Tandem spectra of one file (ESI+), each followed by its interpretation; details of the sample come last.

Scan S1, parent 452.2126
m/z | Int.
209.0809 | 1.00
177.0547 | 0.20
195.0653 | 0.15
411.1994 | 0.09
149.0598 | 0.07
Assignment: Likely formula C19H30O11 ([M+NH4]+, ion C19H34NO11+). Elutes at 3.1 min.
Annotated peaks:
149.0598 C9H9O2+
177.0547 C10H9O3+
195.0653 C10H11O4+
209.0809 C11H13O4+

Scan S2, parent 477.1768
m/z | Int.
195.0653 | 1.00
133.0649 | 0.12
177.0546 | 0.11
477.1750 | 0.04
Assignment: The ion is C24H29O10+. Elutes at 3.4 min.
Possible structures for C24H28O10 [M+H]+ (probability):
0.12 COc1ccc(C=CC(=O)OCC2OC(OCCc3ccc(O)cc3)C(O)C(O)C2O)cc1O (in silico)
0.88 not listed
Annotated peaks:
133.0649 C9H9O+
177.0546 C10H9O3+
195.0653 C10H11O4+
477.1750 C24H29O10+ precursor

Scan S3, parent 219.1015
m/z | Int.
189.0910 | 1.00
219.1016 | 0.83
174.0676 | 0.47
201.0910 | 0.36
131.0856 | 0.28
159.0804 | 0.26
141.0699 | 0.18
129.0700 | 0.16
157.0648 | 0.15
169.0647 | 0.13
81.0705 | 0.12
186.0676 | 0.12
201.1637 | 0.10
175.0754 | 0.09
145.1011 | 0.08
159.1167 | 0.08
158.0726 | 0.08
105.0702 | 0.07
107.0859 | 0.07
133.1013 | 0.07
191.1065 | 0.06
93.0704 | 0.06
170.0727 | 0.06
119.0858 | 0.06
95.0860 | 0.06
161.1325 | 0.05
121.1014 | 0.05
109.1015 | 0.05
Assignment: The ion is C13H15O3+. Elutes at 3.4 min.
Annotated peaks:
81.0705 C6H9+ (loss of C7H6O3)
93.0704 C7H9+ (loss of C6H6O3)
95.0860 C7H11+ (loss of C6H4O3)
105.0702 C8H9+ (loss of C5H6O3)
107.0859 C8H11+ (loss of C5H4O3)
119.0858 C9H11+ (loss of C4H4O3)
121.1014 C9H13+ (loss of C4H2O3)
129.0700 C10H9+ (loss of C3H6O3)
131.0856 C10H11+ (loss of C3H4O3)
133.1013 C10H13+ (loss of C3H2O3)
141.0699 C11H9+ (loss of C2H6O3)
145.1011 C11H13+ (loss of C2H2O3)
157.0648 C11H9O+ (loss of C2H6O2)
159.0804 C11H11O+ (loss of C2H4O2)
169.0647 C12H9O+ (loss of CH6O2)
174.0676 C11H10O2+•
175.0754 C11H11O2+ (loss of C2H4O)
186.0676 C12H10O2+•
189.0910 C12H13O2+ (loss of CH2O)
191.1065 C12H15O2+ (loss of CO)
201.0910 C13H13O2+ (loss of H2O)
219.1016 C13H15O3+ precursor

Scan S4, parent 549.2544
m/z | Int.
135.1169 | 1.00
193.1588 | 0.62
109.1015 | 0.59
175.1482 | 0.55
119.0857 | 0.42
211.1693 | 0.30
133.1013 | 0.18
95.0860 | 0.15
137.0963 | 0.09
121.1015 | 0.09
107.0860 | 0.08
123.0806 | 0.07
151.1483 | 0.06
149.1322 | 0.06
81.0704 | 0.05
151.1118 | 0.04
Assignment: The ion is C25H41O13+. Class: Fatty Acyls. Elutes at 3.6 min.
Annotated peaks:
81.0704 C6H9+
95.0860 C7H11+
107.0860 C8H11+
109.1015 C8H13+
119.0857 C9H11+
121.1015 C9H13+
123.0806 C8H11O+
133.1013 C10H13+
135.1169 C10H15+
137.0963 C9H13O+
149.1322 C11H17+
151.1118 C10H15O+
151.1483 C11H19+
175.1482 C13H19+
193.1588 C13H21O+
211.1693 C13H23O2+

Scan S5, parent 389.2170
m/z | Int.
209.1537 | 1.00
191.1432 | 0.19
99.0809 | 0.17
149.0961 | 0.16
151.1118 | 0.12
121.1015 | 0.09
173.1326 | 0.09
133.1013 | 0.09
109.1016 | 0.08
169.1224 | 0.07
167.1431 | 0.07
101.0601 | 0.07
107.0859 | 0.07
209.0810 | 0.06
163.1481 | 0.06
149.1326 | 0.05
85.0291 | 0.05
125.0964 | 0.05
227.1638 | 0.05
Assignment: Likely formula C19H32O8 ([M+H]+, ion C19H33O8+). Class: Fatty Acyls. Elutes at 3.2 min.
Annotated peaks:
85.0291 C4H5O2+
99.0809 C6H11O+
101.0601 C5H9O2+
107.0859 C8H11+
109.1016 C8H13+
121.1015 C9H13+
125.0964 C8H13O+
133.1013 C10H13+
149.0961 C10H13O+
149.1326 C11H17+
151.1118 C10H15O+
163.1481 C12H19+
167.1431 C11H19O+
169.1224 C10H17O2+
173.1326 C13H17+
191.1432 C13H19O+ (loss of C6H14O7)
209.0810 C11H13O4+ (loss of C8H20O4)
209.1537 C13H21O2+ (loss of C6H12O6)
227.1638 C13H23O3+ (loss of C6H10O5)

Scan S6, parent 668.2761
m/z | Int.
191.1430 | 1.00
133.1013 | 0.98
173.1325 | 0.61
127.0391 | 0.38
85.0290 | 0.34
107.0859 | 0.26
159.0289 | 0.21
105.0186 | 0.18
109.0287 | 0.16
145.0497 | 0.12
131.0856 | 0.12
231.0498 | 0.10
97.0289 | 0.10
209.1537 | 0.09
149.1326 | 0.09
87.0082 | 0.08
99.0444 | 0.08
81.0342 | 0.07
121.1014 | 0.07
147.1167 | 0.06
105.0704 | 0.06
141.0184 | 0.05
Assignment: Likely formula C28H42O17 ([M+NH4]+, ion C28H46NO17+). Elutes at 3.4 min.
Annotated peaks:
81.0342 C5H5O+
85.0290 C4H5O2+
87.0082 C3H3O3+
97.0289 C5H5O2+
99.0444 C5H7O2+
105.0186 C3H5O4+
105.0704 C8H9+
107.0859 C8H11+
109.0287 C6H5O2+
121.1014 C9H13+
127.0391 C6H7O3+
131.0856 C10H11+
133.1013 C10H13+
141.0184 C6H5O4+
145.0497 C6H9O4+
147.1167 C11H15+
149.1326 C11H17+
159.0289 C6H7O5+
173.1325 C13H17+
191.1430 C13H19O+
209.1537 C13H21O2+
231.0498 C9H11O7+

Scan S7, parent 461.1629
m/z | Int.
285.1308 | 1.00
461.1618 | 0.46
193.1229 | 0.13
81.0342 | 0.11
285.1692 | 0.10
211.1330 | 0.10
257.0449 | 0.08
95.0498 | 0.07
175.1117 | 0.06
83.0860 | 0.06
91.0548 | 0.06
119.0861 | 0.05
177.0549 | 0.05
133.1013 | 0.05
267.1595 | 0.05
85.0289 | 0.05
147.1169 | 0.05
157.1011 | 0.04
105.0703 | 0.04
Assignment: Likely formula C18H30O12 ([M+Na]+, ion C18H30NaO12+). Class: Fatty Acyls. This ion alone may not settle the call. Elutes at 3.3 min.
Annotated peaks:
81.0342 C5H5O+
83.0860 C6H11+
85.0289 C4H5O2+
91.0548 C7H7+
95.0498 C6H7O+
105.0703 C8H9+
119.0861 C9H11+
133.1013 C10H13+
147.1169 C11H15+
157.1011 C12H13+
175.1117 C12H15O+
177.0549 C10H9O3+
193.1229 C12H17O2+
211.1330 C12H19O3+
267.1595 C15H23O4+ (loss of C3H7NaO8)
285.1308 C12H22NaO6+ (loss of C6H8O6)
285.1692 C15H25O5+ (loss of C3H5NaO7)
461.1618 C18H30NaO12+ precursor

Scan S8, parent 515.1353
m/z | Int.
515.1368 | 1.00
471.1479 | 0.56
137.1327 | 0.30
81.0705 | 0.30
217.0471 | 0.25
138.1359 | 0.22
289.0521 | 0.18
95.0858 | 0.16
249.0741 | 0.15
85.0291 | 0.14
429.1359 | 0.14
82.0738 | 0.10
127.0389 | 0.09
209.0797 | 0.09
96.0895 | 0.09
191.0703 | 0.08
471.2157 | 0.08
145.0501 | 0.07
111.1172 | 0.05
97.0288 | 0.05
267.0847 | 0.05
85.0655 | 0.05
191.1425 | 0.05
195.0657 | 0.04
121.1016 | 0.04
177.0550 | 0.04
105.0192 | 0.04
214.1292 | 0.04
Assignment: Likely formula C20H28O14 ([M+Na]+, ion C20H28NaO14+). Elutes at 3.1 min.
Possible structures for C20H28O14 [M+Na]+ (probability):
0.12 COC(=O)C1=COC(OC2OC(COC(=O)CC(=O)O)C(O)C(O)C2O)C2C1C(O)CC2(C)O (in silico)
0.88 not listed
Annotated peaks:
81.0705 C6H9+
85.0291 C4H5O2+
85.0655 C5H9O+
95.0858 C7H11+
97.0288 C5H5O2+
105.0192 C3H5O4+
111.1172 C8H15+
121.1016 C9H13+
127.0389 C6H7O3+
137.1327 C10H17+
145.0501 C6H9O4+
177.0550 C10H9O3+
191.0703 C11H11O3+
191.1425 C13H19O+
195.0657 C10H11O4+
209.0797 C9H14NaO4+
217.0471 C10H10NaO4+
249.0741 C11H14NaO5+
267.0847 C11H16NaO6+
471.1479 C19H28NaO12+ (loss of CO2)
515.1368 C20H28NaO14+ precursor

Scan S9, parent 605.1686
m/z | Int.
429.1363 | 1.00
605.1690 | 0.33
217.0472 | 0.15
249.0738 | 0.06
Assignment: Likely formula C23H34O17 ([M+Na]+, ion C23H34NaO17+). Elutes at 2.9 min.
Annotated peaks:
217.0472 C10H10NaO4+
249.0738 C11H14NaO5+
429.1363 C17H26NaO11+ (loss of C6H8O6)
605.1690 C23H34NaO17+ precursor

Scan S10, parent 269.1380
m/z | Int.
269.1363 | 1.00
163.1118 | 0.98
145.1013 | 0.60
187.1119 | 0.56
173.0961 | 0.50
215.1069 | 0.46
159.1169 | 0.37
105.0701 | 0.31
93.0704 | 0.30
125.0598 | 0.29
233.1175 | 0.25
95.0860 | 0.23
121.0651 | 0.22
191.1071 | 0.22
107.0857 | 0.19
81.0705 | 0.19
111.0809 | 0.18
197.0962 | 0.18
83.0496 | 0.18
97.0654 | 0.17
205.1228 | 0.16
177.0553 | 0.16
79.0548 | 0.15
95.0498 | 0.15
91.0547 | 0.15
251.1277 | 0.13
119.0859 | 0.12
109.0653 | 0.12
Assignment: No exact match. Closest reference: Verrucarol, CC1=CC2OC3CC(O)C(C)(C2(CO)CC1)C31CO1 ([M+H]+ 267.1591), shifted by +1.9793 (+O -CH2). Likely C14H20O5, observed as [M+H]+. The scaffold is a hypothesis. Elutes at 3.6 min.
Annotated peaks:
79.0548 C6H7+ (loss of C8H14O5)
81.0705 C6H9+ (loss of C8H12O5)
83.0496 C5H7O+ (loss of C9H14O4)
91.0547 C7H7+ (loss of C7H14O5)
93.0704 C7H9+ (loss of C7H12O5)
95.0498 C6H7O+ (loss of C8H14O4)
95.0860 C7H11+ (loss of C7H10O5)
97.0654 C6H9O+ (loss of C8H12O4)
105.0701 C8H9+ (loss of C6H12O5)
107.0857 C8H11+ (loss of C6H10O5)
109.0653 C7H9O+ (loss of C7H12O4)
111.0809 C7H11O+ (loss of C7H10O4)
119.0859 C9H11+ (loss of C5H10O5)
121.0651 C8H9O+ (loss of C6H12O4)
125.0598 C7H9O2+ (loss of C7H12O3)
145.1013 C11H13+ (loss of C3H8O5)
159.1169 C12H15+ (loss of C2H6O5)
163.1118 C11H15O+ (loss of C3H6O4)
173.0961 C12H13O+ (loss of C2H8O4)
187.1119 C13H15O+ (loss of CH6O4)
191.1071 C12H15O2+ (loss of C2H6O3)
197.0962 C14H13O+ (loss of H8O4)
205.1228 C13H17O2+ (loss of CH2O2 + H2O)
215.1069 C14H15O2+ (loss of 3 H2O)
233.1175 C14H17O3+ (loss of 2 H2O)
251.1277 C14H19O4+ (loss of H2O)
269.1363 C14H21O5+ precursor

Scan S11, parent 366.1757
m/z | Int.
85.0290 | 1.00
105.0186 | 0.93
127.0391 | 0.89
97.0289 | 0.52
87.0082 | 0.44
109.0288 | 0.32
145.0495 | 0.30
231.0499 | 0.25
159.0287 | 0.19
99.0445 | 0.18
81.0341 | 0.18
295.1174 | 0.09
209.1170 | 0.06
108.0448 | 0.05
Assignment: Likely formula C15H24O9 ([M+NH4]+, ion C15H28NO9+). Elutes at 3.6 min.
Possible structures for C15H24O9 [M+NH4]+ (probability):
0.43 CCC=CCCOC1OC(COC(=O)CC(=O)O)C(O)C(O)C1O
0.57 not listed
Annotated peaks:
81.0341 C5H5O+
85.0290 C4H5O2+
87.0082 C3H3O3+
97.0289 C5H5O2+
99.0445 C5H7O2+
105.0186 C3H5O4+
109.0288 C6H5O2+
127.0391 C6H7O3+
145.0495 C6H9O4+
159.0287 C6H7O5+
209.1170 C12H17O3+ (loss of C3H11NO6)
295.1174 C15H19O6+ (loss of H9NO3)

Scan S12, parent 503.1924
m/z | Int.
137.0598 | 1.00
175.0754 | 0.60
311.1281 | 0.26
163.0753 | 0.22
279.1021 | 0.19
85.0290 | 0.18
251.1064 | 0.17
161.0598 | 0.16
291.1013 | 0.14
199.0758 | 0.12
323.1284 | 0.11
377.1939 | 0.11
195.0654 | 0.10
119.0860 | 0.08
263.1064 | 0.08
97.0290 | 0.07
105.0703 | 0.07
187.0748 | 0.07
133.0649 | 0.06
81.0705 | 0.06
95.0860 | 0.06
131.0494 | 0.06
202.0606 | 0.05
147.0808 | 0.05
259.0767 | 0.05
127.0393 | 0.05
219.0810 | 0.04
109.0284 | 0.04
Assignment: The ion is C26H31O10+. Elutes at 3.5 min.
Annotated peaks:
81.0705 C6H9+
85.0290 C4H5O2+
95.0860 C7H11+
97.0290 C5H5O2+
105.0703 C8H9+
109.0284 C6H5O2+
119.0860 C9H11+
127.0393 C6H7O3+
131.0494 C9H7O+
133.0649 C9H9O+
137.0598 C8H9O2+
147.0808 C10H11O+
161.0598 C10H9O2+
163.0753 C10H11O2+
175.0754 C11H11O2+
187.0748 C12H11O2+
195.0654 C10H11O4+
199.0758 C13H11O2+
219.0810 C16H11O+
251.1064 C17H15O2+
259.0767 C18H11O2+
263.1064 C18H15O2+
279.1021 C18H15O3+
291.1013 C19H15O3+
311.1281 C19H19O4+ (loss of C7H12O6)
323.1284 C20H19O4+ (loss of C6H12O6)

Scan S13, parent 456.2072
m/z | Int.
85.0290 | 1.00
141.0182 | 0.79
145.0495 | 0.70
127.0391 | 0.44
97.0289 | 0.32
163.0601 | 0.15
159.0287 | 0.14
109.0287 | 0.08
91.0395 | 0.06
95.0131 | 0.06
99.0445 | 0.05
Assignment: Likely formula C18H30O12 ([M+NH4]+, ion C18H34NO12+). Class: Fatty Acyls. Elutes at 3.3 min.
Annotated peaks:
85.0290 C4H5O2+
91.0395 C3H7O3+
95.0131 C5H3O2+
97.0289 C5H5O2+
99.0445 C5H7O2+
109.0287 C6H5O2+
127.0391 C6H7O3+
141.0182 C6H5O4+
145.0495 C6H9O4+
159.0287 C6H7O5+
163.0601 C6H11O5+

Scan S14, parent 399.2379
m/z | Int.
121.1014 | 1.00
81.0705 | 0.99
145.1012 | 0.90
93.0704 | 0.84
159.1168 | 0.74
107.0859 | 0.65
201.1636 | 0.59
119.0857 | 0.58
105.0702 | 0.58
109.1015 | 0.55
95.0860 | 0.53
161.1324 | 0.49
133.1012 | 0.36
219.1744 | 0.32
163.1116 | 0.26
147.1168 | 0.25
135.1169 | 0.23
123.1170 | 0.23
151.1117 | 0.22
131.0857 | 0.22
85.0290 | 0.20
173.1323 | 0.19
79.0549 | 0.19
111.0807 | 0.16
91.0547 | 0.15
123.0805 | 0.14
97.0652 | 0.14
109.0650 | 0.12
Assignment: Likely formula C21H34O7 ([M+H]+, ion C21H35O7+). Elutes at 3.2 min.
Annotated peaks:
79.0549 C6H7+
81.0705 C6H9+
85.0290 C4H5O2+
91.0547 C7H7+
93.0704 C7H9+
95.0860 C7H11+
97.0652 C6H9O+
105.0702 C8H9+
107.0859 C8H11+
109.0650 C7H9O+
109.1015 C8H13+
111.0807 C7H11O+
119.0857 C9H11+
121.1014 C9H13+
123.0805 C8H11O+
123.1170 C9H15+
131.0857 C10H11+
133.1012 C10H13+
135.1169 C10H15+
145.1012 C11H13+
147.1168 C11H15+
151.1117 C10H15O+
159.1168 C12H15+
161.1324 C12H17+
163.1116 C11H15O+
173.1323 C13H17+
201.1636 C15H21+ (loss of C6H14O7)
219.1744 C15H23O+ (loss of C6H12O6)

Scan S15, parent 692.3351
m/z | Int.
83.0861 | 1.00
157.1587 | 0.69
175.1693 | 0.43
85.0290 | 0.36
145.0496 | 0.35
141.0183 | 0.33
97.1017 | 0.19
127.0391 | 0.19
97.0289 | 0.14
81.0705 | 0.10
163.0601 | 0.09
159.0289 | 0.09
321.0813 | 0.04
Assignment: Likely formula C28H50O18 ([M+NH4]+, ion C28H54NO18+). Elutes at 3.3 min.
Annotated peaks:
81.0705 C6H9+
83.0861 C6H11+
85.0290 C4H5O2+
97.0289 C5H5O2+
97.1017 C7H13+
127.0391 C6H7O3+
141.0183 C6H5O4+
145.0496 C6H9O4+
157.1587 C10H21O+
159.0289 C6H7O5+
163.0601 C6H11O5+
175.1693 C10H23O2+
321.0813 C12H17O10+

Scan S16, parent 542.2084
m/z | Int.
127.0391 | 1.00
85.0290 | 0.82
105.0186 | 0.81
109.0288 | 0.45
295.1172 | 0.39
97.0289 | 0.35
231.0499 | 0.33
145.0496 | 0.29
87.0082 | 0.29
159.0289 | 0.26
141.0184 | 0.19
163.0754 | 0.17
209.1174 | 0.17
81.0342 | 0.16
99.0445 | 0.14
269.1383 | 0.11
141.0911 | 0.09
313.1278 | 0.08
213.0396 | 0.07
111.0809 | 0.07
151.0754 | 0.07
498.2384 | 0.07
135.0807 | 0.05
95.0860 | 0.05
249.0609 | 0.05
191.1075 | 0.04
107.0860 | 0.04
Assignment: Likely formula C21H32O15 ([M+NH4]+, ion C21H36NO15+). Elutes at 3.7 min.
Annotated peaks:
81.0342 C5H5O+
85.0290 C4H5O2+
87.0082 C3H3O3+
95.0860 C7H11+
97.0289 C5H5O2+
99.0445 C5H7O2+
105.0186 C3H5O4+
107.0860 C8H11+
109.0288 C6H5O2+
111.0809 C7H11O+
127.0391 C6H7O3+
135.0807 C9H11O+
141.0184 C6H5O4+
141.0911 C8H13O2+
145.0496 C6H9O4+
151.0754 C9H11O2+
159.0289 C6H7O5+
163.0754 C10H11O2+
191.1075 C12H15O2+
209.1174 C12H17O3+
213.0396 C9H9O6+
231.0499 C9H11O7+
249.0609 C9H13O8+
269.1383 C14H21O5+
295.1172 C15H19O6+
313.1278 C15H21O7+

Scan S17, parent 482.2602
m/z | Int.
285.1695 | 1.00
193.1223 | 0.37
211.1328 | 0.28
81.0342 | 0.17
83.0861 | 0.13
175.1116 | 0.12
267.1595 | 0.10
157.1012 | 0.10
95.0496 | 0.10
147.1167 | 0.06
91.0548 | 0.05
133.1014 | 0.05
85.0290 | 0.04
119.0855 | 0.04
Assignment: Likely formula C21H36O11 ([M+NH4]+, ion C21H40NO11+). Elutes at 3.3 min.
Annotated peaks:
81.0342 C5H5O+
83.0861 C6H11+
85.0290 C4H5O2+
91.0548 C7H7+
95.0496 C6H7O+
119.0855 C9H11+
133.1014 C10H13+
147.1167 C11H15+
157.1012 C12H13+
175.1116 C12H15O+
193.1223 C12H17O2+
211.1328 C12H19O3+
285.1695 C15H25O5+ (loss of C6H15NO6)

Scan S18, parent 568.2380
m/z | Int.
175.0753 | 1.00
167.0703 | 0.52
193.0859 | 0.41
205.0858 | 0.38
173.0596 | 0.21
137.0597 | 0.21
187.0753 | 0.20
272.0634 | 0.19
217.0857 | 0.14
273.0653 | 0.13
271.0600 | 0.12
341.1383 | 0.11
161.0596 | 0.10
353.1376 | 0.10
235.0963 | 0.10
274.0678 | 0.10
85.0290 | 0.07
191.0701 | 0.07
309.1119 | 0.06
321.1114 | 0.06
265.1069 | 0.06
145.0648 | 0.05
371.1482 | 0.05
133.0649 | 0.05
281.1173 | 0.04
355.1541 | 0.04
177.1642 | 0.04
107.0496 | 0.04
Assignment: Likely formula C27H34O12 ([M+NH4]+, ion C27H38NO12+). Elutes at 3.5 min.
Possible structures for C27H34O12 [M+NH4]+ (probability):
0.10 Eucommin A, COc1cc(C2OCC3C(c4cc(OC)c(OC5OC(CO)C(O)C(O)C5O)c(OC)c4)OCC23)ccc1O
0.09 Isoeucommin A, COc1cc(C2OCC3C(c4cc(OC)c(O)c(OC)c4)OCC23)ccc1OC1OC(CO)C(O)C(O)C1O
0.81 not listed
Annotated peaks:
85.0290 C4H5O2+
107.0496 C7H7O+
133.0649 C9H9O+
137.0597 C8H9O2+
145.0648 C10H9O+
161.0596 C10H9O2+
167.0703 C9H11O3+
173.0596 C11H9O2+
175.0753 C11H11O2+
177.1642 C13H21+
187.0753 C12H11O2+
191.0701 C11H11O3+
193.0859 C11H13O3+
205.0858 C12H13O3+
217.0857 C13H13O3+
235.0963 C13H15O4+
265.1069 C14H17O5+
271.0600 C15H11O5+
281.1173 C18H17O3+
309.1119 C19H17O4+
341.1383 C20H21O5+
355.1541 C21H23O5+
371.1482 C21H23O6+ (loss of C6H15NO6)

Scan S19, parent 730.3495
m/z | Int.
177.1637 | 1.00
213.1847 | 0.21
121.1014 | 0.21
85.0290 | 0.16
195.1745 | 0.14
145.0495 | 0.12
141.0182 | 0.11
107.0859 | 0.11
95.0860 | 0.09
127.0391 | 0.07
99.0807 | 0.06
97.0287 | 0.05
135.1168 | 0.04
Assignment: Likely formula C31H52O18 ([M+NH4]+, ion C31H56NO18+). Elutes at 3.1 min.
Annotated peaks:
85.0290 C4H5O2+
95.0860 C7H11+
97.0287 C5H5O2+
99.0807 C6H11O+
107.0859 C8H11+
121.1014 C9H13+
127.0391 C6H7O3+
135.1168 C10H15+
141.0182 C6H5O4+
145.0495 C6H9O4+
177.1637 C13H21+
195.1745 C13H23O+
213.1847 C13H25O2+

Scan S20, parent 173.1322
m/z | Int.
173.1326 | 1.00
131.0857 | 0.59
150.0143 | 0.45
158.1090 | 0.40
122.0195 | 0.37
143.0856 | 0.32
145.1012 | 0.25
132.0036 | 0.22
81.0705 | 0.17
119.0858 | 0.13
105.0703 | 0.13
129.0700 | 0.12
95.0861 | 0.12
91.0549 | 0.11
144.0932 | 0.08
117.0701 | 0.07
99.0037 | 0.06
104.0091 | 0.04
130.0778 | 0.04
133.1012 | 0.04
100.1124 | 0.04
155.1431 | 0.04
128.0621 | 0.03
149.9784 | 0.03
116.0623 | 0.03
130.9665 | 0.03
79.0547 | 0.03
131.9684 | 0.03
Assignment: The ion is C13H17+. Elutes at 3.1 min.
Annotated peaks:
79.0547 C6H7+ (loss of C7H10)
81.0705 C6H9+ (loss of C7H8)
91.0549 C7H7+ (loss of C6H10)
95.0861 C7H11+ (loss of C6H6)
105.0703 C8H9+ (loss of C5H8)
117.0701 C9H9+ (loss of C4H8)
119.0858 C9H11+ (loss of C4H6)
129.0700 C10H9+ (loss of C3H8)
131.0857 C10H11+ (loss of C3H6)
133.1012 C10H13+ (loss of C3H4)
143.0856 C11H11+ (loss of C2H6)
144.0932 C11H12+•
145.1012 C11H13+ (loss of C2H4)
158.1090 C12H14+•
173.1326 C13H17+ precursor

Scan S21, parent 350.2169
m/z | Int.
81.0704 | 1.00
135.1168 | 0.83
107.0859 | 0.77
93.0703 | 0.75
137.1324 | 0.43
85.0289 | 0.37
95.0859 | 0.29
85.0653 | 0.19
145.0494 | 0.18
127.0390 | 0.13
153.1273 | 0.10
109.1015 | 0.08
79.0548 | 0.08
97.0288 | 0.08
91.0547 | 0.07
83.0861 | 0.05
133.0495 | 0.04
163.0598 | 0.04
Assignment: Likely formula C16H28O7 ([M+NH4]+, ion C16H32NO7+). Class: Prenol lipids. Elutes at 3.2 min.
Possible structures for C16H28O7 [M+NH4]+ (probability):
0.05 CC(C)C1(OC2OC(CO)C(O)C(O)C2O)CC=C(CO)CC1
0.05 CC(C)=CCC(O)C(C)=CCOC1OC(CO)C(O)C(O)C1O
0.90 not listed
Annotated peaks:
79.0548 C6H7+
81.0704 C6H9+
83.0861 C6H11+
85.0289 C4H5O2+
85.0653 C5H9O+
91.0547 C7H7+
93.0703 C7H9+
95.0859 C7H11+
97.0288 C5H5O2+
107.0859 C8H11+
109.1015 C8H13+
127.0390 C6H7O3+
133.0495 C5H9O4+
135.1168 C10H15+
137.1324 C10H17+
145.0494 C6H9O4+
153.1273 C10H17O+ (loss of C6H15NO6)
163.0598 C6H11O5+ (loss of C10H21NO2)

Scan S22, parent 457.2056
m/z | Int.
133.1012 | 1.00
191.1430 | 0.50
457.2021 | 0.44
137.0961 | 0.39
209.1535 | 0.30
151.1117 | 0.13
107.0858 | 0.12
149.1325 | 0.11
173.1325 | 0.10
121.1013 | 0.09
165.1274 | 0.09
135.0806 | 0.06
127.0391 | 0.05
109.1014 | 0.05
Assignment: The ion is C22H33O10+. Class: Fatty Acyls. Elutes at 3.7 min.
Annotated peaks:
107.0858 C8H11+
109.1014 C8H13+
121.1013 C9H13+
127.0391 C6H7O3+
133.1012 C10H13+
135.0806 C9H11O+
137.0961 C9H13O+
149.1325 C11H17+
151.1117 C10H15O+
165.1274 C11H17O+
173.1325 C13H17+
191.1430 C13H19O+
209.1535 C13H21O2+
457.2021 C22H33O10+ precursor

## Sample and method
Sample origin: Stachytarpheta cayennensis
Mass spectrometer: Q Exactive
Extract: methanol-water (4:1)
Material: plant
Latitude and longitude as deposited: 21.63 N, 158.04 W
Method: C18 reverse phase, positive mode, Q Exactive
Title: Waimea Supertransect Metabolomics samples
